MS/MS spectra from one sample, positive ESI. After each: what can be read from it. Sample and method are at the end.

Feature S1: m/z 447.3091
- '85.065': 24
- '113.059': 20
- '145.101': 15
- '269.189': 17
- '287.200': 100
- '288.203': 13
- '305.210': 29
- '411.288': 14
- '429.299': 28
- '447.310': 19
Fragment formulas: 429.299 C27H41O4+, 305.210 C19H29O3+, 287.200 C19H27O2+, 85.065 C5H9O+. Ion formula C27H43O5+; adduct and structure open. Elutes at 5.2 min.

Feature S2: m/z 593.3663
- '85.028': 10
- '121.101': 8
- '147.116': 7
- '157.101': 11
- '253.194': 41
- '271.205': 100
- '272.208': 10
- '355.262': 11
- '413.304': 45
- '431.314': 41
Assigned ions: 413.304 C27H41O3+, 271.205 C19H27O+. Likely formula C33H52O9 ([M+H]+, ion C33H53O9+). Elutes at 5.2 min.

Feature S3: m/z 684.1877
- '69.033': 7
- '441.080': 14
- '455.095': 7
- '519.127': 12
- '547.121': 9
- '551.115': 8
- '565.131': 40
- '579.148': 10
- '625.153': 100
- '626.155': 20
Unassigned. Elutes at 5.2 min.

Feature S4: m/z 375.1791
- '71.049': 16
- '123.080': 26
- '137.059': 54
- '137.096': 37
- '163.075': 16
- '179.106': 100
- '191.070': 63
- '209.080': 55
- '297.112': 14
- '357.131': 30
Assigned ions: 209.080 C11H13O4+, 191.070 C11H11O3+, 179.106 C11H15O2+, 137.059 C8H9O2+. Ion formula C21H27O6+; adduct and structure open. Elutes at 5.1 min.

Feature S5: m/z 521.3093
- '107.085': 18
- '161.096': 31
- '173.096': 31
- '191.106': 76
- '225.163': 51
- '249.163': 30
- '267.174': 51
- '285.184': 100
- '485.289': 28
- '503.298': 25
Main product ions: 285.184 C19H25O2+, 267.174 C19H23O+, 191.106 C12H15O2+. Ion formula C29H45O8+; adduct and structure open. Elutes at 5.1 min.

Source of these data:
Sample origin: Alternaria
MS platform: Q Exactive
Preparation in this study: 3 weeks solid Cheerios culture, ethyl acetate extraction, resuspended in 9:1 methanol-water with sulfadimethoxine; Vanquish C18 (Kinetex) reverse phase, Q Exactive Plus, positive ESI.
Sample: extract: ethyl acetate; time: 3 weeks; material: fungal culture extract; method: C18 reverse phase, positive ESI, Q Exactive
Title: Chemical and Genetic Fungal Diversity
Accession: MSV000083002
